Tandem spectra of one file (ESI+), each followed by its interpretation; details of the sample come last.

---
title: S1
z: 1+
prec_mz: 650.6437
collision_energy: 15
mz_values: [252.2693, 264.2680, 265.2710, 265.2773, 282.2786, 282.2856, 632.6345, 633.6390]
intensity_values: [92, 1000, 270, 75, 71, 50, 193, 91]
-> [M+H]+ of Cer 18:1;O2/24:0, C42H83NO3 (rule-based lipid annotation). RT = 11.7 min.
Peak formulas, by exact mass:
- m/z 252.2693 C17H34N+
- m/z 264.2680 C18H34N+
- m/z 282.2786 C18H36NO+
- m/z 632.6345 C42H82NO2+ (H2O lost)

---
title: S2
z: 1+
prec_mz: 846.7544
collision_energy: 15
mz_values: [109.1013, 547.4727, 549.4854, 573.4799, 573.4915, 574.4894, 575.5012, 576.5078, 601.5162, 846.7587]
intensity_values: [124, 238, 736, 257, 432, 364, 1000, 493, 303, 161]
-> The ion is C53H100NO6+. Class: Glycerolipids. RT = 11.7 min.
Peak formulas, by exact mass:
- m/z 109.1013 C8H13+
- m/z 547.4727 C35H63O4+
- m/z 549.4854 C35H65O4+
- m/z 573.4915 C37H65O4+
- m/z 575.5012 C37H67O4+
- m/z 601.5162 C39H69O4+
- m/z 846.7587 precursor

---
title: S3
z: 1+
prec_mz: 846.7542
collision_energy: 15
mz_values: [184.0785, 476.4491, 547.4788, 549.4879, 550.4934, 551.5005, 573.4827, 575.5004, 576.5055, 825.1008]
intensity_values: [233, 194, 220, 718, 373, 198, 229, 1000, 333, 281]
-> The ion is C53H100NO6+. Class: Glycerolipids. RT = 12.0 min.
Peak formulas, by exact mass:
- m/z 476.4491 C31H58NO2+
- m/z 549.4879 C35H65O4+
- m/z 551.5005 C35H67O4+
- m/z 573.4827 C37H65O4+
- m/z 575.5004 C37H67O4+

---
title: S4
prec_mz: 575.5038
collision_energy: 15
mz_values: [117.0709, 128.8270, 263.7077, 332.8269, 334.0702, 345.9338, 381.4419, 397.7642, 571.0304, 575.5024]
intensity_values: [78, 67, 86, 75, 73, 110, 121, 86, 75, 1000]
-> Unknown. RT = 12.0 min

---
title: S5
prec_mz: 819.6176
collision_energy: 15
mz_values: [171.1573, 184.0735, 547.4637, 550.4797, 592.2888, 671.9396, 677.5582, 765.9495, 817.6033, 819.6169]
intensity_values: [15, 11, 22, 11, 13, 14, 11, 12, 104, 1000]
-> Not annotated. RT = 12.5 min

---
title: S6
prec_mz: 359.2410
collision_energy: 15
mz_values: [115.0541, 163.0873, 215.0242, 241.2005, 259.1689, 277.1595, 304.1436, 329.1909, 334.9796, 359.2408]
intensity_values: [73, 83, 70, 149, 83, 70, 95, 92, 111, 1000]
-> Unassigned. RT = 13.0 min

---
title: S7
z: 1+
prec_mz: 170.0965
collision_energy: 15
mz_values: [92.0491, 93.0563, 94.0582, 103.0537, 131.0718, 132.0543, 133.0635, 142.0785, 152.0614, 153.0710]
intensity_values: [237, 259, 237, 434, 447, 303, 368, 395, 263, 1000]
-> The ion is C12H12N+. RT = 13.2 min.
Peak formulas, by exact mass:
- m/z 92.0491 C6H6N+ (C6H6 lost)
- m/z 103.0537 C8H7+ (C4H5N lost)
- m/z 153.0710 C12H9+ (NH3 lost)

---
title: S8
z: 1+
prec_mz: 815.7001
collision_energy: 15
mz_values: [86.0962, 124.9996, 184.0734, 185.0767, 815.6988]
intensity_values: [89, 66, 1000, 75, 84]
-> SM 42:1;O2, C47H95N2O6P, [M+H]+; sphingomyelin by its class-specific fragments. RT = 13.4 min.
Peak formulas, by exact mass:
- m/z 86.0962 C5H12N+
- m/z 184.0734 C5H15NO4P+
- m/z 815.6988 precursor

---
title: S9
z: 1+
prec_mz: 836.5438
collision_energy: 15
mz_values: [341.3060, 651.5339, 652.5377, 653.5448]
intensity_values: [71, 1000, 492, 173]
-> Lipid: PS 40:6 (C46H78NO10P, [M+H]+). RT = 13.5 min.
Peak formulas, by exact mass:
- m/z 341.3060 C21H41O3+

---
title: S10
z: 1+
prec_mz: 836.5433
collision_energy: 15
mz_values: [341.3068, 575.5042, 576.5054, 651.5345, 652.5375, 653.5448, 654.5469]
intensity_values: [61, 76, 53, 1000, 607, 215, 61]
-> PS 40:6, C46H78NO10P, [M+H]+; phosphatidylserine by its class-specific fragments. RT = 13.5 min.
Peak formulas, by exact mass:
- m/z 341.3068 C21H41O3+
- m/z 575.5042 C37H67O4+

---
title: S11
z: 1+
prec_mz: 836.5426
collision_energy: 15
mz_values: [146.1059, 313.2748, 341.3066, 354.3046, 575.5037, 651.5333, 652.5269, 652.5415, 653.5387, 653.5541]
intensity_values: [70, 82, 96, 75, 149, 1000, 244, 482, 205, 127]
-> Level 3: PS 40:6 | C46H78NO10P | [M+H]+. RT = 13.7 min.
Peak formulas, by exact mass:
- m/z 313.2748 C19H37O3+
- m/z 341.3066 C21H41O3+
- m/z 575.5037 C37H67O4+
- m/z 653.5541 C43H73O4+ (C3H6NO6P lost)

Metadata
Acquired on: Waters SYNAPT G2-S
